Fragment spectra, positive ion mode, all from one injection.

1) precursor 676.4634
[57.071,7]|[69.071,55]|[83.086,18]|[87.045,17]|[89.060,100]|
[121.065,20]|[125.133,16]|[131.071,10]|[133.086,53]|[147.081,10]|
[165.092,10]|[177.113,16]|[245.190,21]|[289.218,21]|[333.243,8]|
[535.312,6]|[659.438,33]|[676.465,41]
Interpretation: Ion C35H66NO11+, likely [M+NH4]+ of C35H62O11; structure open. Class: Phenol ethers. RT 79 s.
Peak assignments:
676.465 = C35H66NO11+ precursor
659.438 = C35H63O11+ (NH3 lost)
535.312 = C26H47O11+
333.243 = C21H33O3+
289.218 = C19H29O2+
177.113 = C8H17O4+
165.092 = C10H13O2+
147.081 = C10H11O+
133.086 = C6H13O3+
131.071 = C6H11O3+
125.133 = C9H17+
121.065 = C8H9O+
89.060 = C4H9O2+
87.045 = C4H7O2+
83.086 = C6H11+
69.071 = C5H9+
57.071 = C4H9+

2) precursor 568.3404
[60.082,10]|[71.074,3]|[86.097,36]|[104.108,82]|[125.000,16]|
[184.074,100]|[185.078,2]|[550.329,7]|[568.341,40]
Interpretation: Level 3: LPC 22:6 | C30H50NO7P | [M+H]+. RT 80 s.
Peak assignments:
568.341 = C30H51NO7P+ precursor
184.074 = C5H15NO4P+
125.000 = C2H6O4P+
104.108 = C5H14NO+
86.097 = C5H12N+
60.082 = C3H10N+

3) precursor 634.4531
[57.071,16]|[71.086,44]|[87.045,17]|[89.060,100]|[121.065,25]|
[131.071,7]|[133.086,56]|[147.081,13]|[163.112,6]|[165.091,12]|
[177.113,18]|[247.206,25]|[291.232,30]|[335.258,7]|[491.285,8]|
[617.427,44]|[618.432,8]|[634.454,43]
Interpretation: Level 2: Nonoxynol-9 | C33H60O10 | [M+NH4]+ | CCCCCCCCCc1ccc(OCCOCCOCCOCCOCCOCCOCCOCCOCCO)cc1. RT 80 s.
Peak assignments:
634.454 = C33H64NO10+ precursor
617.427 = C33H61O10+ (NH3 lost)
291.232 = C19H31O2+ from *CCOCCOc1ccc(CCCCCCCCC)cc1
247.206 = C17H27O+ from *CCOc1ccc(CCCCCCCCC)cc1
177.113 = C8H17O4+ from *CCOCCOCCOCCO
165.091 = C10H13O2+
163.112 = C11H15O+
147.081 = C10H11O+
133.086 = C6H13O3+ from *CCOCCOCCO
131.071 = C6H11O3+
121.065 = C8H9O+
89.060 = C4H9O2+ from *CCOCCO
87.045 = C4H7O2+
71.086 = C5H11+ from *CCCCC
57.071 = C4H9+ from *CCCC

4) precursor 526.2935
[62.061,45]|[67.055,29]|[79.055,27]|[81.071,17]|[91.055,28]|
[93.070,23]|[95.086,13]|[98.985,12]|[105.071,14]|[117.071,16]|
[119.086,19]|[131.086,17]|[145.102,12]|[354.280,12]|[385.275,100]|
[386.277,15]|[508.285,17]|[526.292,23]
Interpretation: lysophosphatidylethanolamine; LPE 22:6; C27H44NO7P; [M+H]+. RT 82 s.
Peak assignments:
526.292 = C27H45NO7P+ precursor
508.285 = C27H43NO6P+ (H2O lost)
385.275 = C25H37O3+
354.280 = C24H36NO+
145.102 = C11H13+
131.086 = C10H11+
119.086 = C9H11+
117.071 = C9H9+
105.071 = C8H9+
98.985 = H4O4P+
95.086 = C7H11+
93.070 = C7H9+
91.055 = C7H7+
81.071 = C6H9+
79.055 = C6H7+
67.055 = C5H7+
62.061 = C2H8NO+

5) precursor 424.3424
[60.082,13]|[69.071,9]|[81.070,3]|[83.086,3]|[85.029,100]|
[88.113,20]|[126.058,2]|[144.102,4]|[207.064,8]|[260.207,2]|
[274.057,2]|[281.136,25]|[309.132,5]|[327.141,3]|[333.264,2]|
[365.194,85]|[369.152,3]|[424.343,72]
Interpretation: The ion is C25H46NO4+. RT 83 s.
Peak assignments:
424.343 = C25H46NO4+ precursor
144.102 = C7H14NO2+
88.113 = C5H14N+
85.029 = C4H5O2+
69.071 = C5H9+
60.082 = C3H10N+

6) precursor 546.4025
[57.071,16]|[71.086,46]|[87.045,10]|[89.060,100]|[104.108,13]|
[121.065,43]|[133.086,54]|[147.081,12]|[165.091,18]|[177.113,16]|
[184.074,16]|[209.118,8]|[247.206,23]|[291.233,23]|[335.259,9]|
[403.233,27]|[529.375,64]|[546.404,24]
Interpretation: The ion is C29H56NO8+. Class: Benzene and substituted derivatives. RT 84 s.
Peak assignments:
546.404 = C29H56NO8+ precursor
529.375 = C29H53O8+ (NH3 lost)
291.233 = C19H31O2+
247.206 = C17H27O+
209.118 = C12H17O3+
184.074 = C9H12O4+•
165.091 = C10H13O2+
147.081 = C10H11O+
121.065 = C8H9O+
87.045 = C4H7O2+
71.086 = C5H11+
57.071 = C4H9+

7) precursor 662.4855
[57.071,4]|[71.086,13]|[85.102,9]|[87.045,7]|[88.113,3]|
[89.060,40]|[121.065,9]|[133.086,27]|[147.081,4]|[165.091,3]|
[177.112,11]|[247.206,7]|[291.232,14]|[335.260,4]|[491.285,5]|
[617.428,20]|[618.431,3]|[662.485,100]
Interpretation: Ion C35H68NO10+, likely [M+NH4]+ of C35H64O10; structure open. RT 84 s.
Chance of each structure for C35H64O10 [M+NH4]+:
CCCCCCCCCc1ccc(OCCOCCOCCOCCOCCOCCOCCOCCOCCOCC)cc1: 14%
CCCCCCCCCCCc1ccc(OCCOCCOCCOCCOCCOCCOCCOCCOCCO)cc1 (in silico): 5%
not listed: 81%
Peak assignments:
662.485 = C35H68NO10+ precursor
617.428 = C33H61O10+ (C2H7N lost)
335.260 = C21H35O3+
165.091 = C10H13O2+
147.081 = C10H11O+
121.065 = C8H9O+
87.045 = C4H7O2+
85.102 = C6H13+
71.086 = C5H11+
57.071 = C4H9+

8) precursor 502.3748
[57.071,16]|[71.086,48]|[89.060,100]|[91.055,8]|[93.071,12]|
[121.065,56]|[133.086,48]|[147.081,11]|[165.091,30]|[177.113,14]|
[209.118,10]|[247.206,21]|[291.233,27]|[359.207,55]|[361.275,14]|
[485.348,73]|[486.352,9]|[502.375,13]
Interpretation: The ion is C27H52NO7+. Class: Benzene and substituted derivatives. RT 85 s.
Peak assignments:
502.375 = C27H52NO7+ precursor
485.348 = C27H49O7+ (NH3 lost)
359.207 = C18H31O7+
209.118 = C12H17O3+
165.091 = C10H13O2+
147.081 = C10H11O+
121.065 = C8H9O+
93.071 = C7H9+
91.055 = C7H7+
71.086 = C5H11+
57.071 = C4H9+

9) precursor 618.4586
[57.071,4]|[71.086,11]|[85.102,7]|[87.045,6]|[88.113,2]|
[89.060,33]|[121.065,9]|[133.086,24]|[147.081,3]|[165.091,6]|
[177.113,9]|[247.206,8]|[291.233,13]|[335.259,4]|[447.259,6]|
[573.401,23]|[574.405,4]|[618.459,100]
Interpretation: Ion C33H64NO9+, likely [M+NH4]+ of C33H60O9; structure open. RT 85 s.
Peak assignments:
618.459 = C33H64NO9+ precursor
573.401 = C31H57O9+ (C2H7N lost)
335.259 = C21H35O3+
291.233 = C19H31O2+
247.206 = C17H27O+
165.091 = C10H13O2+
147.081 = C10H11O+
121.065 = C8H9O+
87.045 = C4H7O2+
85.102 = C6H13+
71.086 = C5H11+
57.071 = C4H9+

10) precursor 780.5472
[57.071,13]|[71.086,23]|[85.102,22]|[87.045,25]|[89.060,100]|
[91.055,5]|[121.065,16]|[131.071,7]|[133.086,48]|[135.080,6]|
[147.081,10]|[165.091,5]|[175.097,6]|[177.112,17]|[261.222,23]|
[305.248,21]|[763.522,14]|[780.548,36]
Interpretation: Ion C40H78NO13+, likely [M+NH4]+ of C40H74O13; structure open. RT 86 s.
Chance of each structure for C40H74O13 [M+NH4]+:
CCCCCCCCCCc1ccc(OCCOCCOCCOCCOCCOCCOCCOCCOCCOCCOCCOCCO)cc1 (in silico): 13%
not listed: 87%
Peak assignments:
780.548 = C40H78NO13+ precursor
763.522 = C40H75O13+ (NH3 lost)
177.112 = C8H17O4+
175.097 = C8H15O4+
165.091 = C10H13O2+
147.081 = C10H11O+
135.080 = C9H11O+
133.086 = C6H13O3+
131.071 = C6H11O3+
121.065 = C8H9O+
91.055 = C7H7+
89.060 = C4H9O2+
87.045 = C4H7O2+
85.102 = C6H13+
71.086 = C5H11+
57.071 = C4H9+

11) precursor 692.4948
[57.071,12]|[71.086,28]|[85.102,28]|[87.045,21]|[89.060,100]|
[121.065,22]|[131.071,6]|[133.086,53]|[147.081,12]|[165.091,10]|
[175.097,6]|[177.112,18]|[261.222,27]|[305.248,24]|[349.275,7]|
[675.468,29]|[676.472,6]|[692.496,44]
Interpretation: Level 3: related to the [M+NH4]+ ion of Nonoxynol-9, CCCCCCCCCc1ccc(OCCOCCOCCOCCOCCOCCOCCOCCOCCO)cc1, with +C3H6O (+58.0419 Da). Ion C36H70NO11+, neutral C36H66O11. The formula is firmer than the structure. RT 88 s.
Peak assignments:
692.496 = C36H70NO11+ precursor
349.275 = C22H37O3+
177.112 = C8H17O4+
175.097 = C8H15O4+
165.091 = C10H13O2+
147.081 = C10H11O+
133.086 = C6H13O3+
131.071 = C6H11O3+
121.065 = C8H9O+
89.060 = C4H9O2+
87.045 = C4H7O2+
85.102 = C6H13+
71.086 = C5H11+
57.071 = C4H9+

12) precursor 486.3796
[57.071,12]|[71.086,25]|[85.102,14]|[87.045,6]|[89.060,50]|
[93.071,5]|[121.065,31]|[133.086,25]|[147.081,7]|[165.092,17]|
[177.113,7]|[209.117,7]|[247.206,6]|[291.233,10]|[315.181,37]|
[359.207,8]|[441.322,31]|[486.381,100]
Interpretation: Ion C27H52NO6+, likely [M+NH4]+ of C27H48O6; structure open. RT 88 s.
Peak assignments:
486.381 = C27H52NO6+ precursor
441.322 = C25H45O6+ (C2H7N lost)
315.181 = C16H27O6+
247.206 = C17H27O+
209.117 = C12H17O3+
165.092 = C10H13O2+
147.081 = C10H11O+
121.065 = C8H9O+
93.071 = C7H9+
87.045 = C4H7O2+
85.102 = C6H13+
71.086 = C5H11+
57.071 = C4H9+

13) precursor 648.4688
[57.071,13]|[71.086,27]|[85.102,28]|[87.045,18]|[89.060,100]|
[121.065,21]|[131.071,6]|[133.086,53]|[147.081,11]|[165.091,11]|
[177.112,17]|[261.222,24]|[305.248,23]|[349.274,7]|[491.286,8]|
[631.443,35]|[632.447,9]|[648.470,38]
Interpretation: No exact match. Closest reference: Nonoxynol-9, CCCCCCCCCc1ccc(OCCOCCOCCOCCOCCOCCOCCOCCOCCO)cc1 ([M+NH4]+ 634.4525), shifted by +14.0157 (+CH2). Likely C34H62O10, observed as [M+NH4]+. Suggests one more CH2 (methylated form or homolog). The link is tentative. RT 89 s.
Peak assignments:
648.470 = C34H66NO10+ precursor
305.248 = C20H33O2+
165.091 = C10H13O2+
147.081 = C10H11O+
131.071 = C6H11O3+
121.065 = C8H9O+
87.045 = C4H7O2+
85.102 = C6H13+
71.086 = C5H11+
57.071 = C4H9+

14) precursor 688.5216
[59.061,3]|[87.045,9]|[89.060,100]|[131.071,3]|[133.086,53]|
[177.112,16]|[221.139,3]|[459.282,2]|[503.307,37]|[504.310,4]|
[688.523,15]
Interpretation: Ion C34H74NO12+, likely [M+NH4]+ of C34H70O12; structure open. Class: Organooxygen compounds. RT 90 s.
Chance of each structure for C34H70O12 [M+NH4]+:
CCCCCCCCCCCCOCCOCCOCCOCCOCCOCCOCCOCCOCCOCCOCCO: 36%
CCCCCCCCCCC(C)OCCOCCOCCOCCOCCOCCOCCOCCOCCOCCOCCO (in silico): 4%
not listed: 60%
Peak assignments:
688.523 = C34H74NO12+ precursor
503.307 = C22H47O12+
177.112 = C8H17O4+
133.086 = C6H13O3+
89.060 = C4H9O2+
87.045 = C4H7O2+

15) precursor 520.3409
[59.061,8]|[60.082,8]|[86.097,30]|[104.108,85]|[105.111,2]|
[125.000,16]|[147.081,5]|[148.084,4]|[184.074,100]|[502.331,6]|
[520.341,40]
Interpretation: Lipid: LPC 18:2 (C26H50NO7P, [M+H]+). RT 91 s.
Peak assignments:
520.341 = C26H51NO7P+ precursor
502.331 = C26H49NO6P+ (H2O lost)
184.074 = C5H15NO4P+
147.081 = C10H11O+
125.000 = C2H6O4P+
104.108 = C5H14NO+
86.097 = C5H12N+
60.082 = C3H10N+

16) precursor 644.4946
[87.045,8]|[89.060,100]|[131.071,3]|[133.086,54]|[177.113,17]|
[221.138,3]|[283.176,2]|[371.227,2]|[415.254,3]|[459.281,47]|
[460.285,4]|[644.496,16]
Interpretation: Ion C32H70NO11+, likely [M+NH4]+ of C32H66O11; structure open. RT 91 s.
Chance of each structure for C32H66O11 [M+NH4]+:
CCCCCCCCCCCCOCCOCCOCCOCCOCCOCCOCCOCCOCCOCCO: 37%
CC(C)CC(C)CC(CC(C)C)OCCOCCOCCOCCOCCOCCOCCOCCOCCOCCO: 6%
CCCCCCCCCCC(C)OCCOCCOCCOCCOCCOCCOCCOCCOCCOCCO (in silico): 4%
not listed: 53%
Peak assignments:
644.496 = C32H70NO11+ precursor
459.281 = C20H43O11+
177.113 = C8H17O4+
133.086 = C6H13O3+
89.060 = C4H9O2+
87.045 = C4H7O2+

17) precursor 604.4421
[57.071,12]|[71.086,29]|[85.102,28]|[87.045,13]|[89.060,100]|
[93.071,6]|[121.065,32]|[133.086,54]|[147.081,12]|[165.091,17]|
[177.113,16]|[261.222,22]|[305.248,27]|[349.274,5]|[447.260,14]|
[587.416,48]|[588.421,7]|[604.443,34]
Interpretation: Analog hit: Nonoxynol-9 | CCCCCCCCCc1ccc(OCCOCCOCCOCCOCCOCCOCCOCCOCCO)cc1 | [M+NH4]+ | delta -30.0106 | -CH2O. That gives C32H58O9 ([M+NH4]+). The formula is firmer than the structure. RT 91 s.
Peak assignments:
604.443 = C32H62NO9+ precursor
587.416 = C32H59O9+ (NH3 lost)
305.248 = C20H33O2+
261.222 = C18H29O+
165.091 = C10H13O2+
147.081 = C10H11O+
121.065 = C8H9O+
93.071 = C7H9+
87.045 = C4H7O2+
85.102 = C6H13+
71.086 = C5H11+
57.071 = C4H9+

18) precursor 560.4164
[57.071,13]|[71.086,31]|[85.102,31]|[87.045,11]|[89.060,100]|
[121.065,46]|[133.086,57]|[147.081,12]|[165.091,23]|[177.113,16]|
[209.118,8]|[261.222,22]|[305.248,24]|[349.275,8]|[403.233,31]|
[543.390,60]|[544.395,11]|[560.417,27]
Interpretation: Ion C30H58NO8+, likely [M+NH4]+ of C30H54O8; structure open. RT 93 s.
Peak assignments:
560.417 = C30H58NO8+ precursor
543.390 = C30H55O8+ (NH3 lost)
209.118 = C12H17O3+
165.091 = C10H13O2+
147.081 = C10H11O+
121.065 = C8H9O+
87.045 = C4H7O2+
85.102 = C6H13+
71.086 = C5H11+
57.071 = C4H9+

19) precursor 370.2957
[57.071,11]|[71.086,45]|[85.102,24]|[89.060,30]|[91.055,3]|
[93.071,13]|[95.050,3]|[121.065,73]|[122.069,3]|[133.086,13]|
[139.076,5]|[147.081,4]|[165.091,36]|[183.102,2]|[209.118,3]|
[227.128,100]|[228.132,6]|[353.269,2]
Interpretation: Ion C21H40NO4+, likely [M+NH4]+ of C21H36O4; structure open. Class: Phenol ethers. RT 94 s.
Chance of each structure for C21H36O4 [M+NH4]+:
CCCCCCC(C)(C)c1ccc(OCCOCCOCCO)cc1: 29%
not listed: 71%
Peak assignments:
227.128 = C12H19O4+
165.091 = C10H13O2+
139.076 = C8H11O2+
121.065 = C8H9O+
93.071 = C7H9+
85.102 = C6H13+
71.086 = C5H11+
57.071 = C4H9+

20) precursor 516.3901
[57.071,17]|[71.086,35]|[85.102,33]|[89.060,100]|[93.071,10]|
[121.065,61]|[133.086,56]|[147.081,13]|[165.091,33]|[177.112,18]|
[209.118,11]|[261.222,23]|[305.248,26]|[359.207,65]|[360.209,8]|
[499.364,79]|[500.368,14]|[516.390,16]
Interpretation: Ion C28H54NO7+, likely [M+NH4]+ of C28H50O7; structure open. RT 95 s.
Chance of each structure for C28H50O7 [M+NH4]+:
CCCCCCCCCCc1ccc(OCCOCCOCCOCCOCCOCCO)cc1: 20%
not listed: 80%
Peak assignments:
516.390 = C28H54NO7+ precursor
499.364 = C28H51O7+ (NH3 lost)
209.118 = C12H17O3+
165.091 = C10H13O2+
147.081 = C10H11O+
121.065 = C8H9O+
93.071 = C7H9+
85.102 = C6H13+
71.086 = C5H11+
57.071 = C4H9+

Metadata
Sample origin: Homo sapiens
Preparation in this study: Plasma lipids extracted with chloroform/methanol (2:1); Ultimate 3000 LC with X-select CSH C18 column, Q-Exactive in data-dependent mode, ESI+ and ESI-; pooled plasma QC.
Extract: chloroform/methanol (2:1)
Method: positive mode (ESI+)
Material: plasma
Project: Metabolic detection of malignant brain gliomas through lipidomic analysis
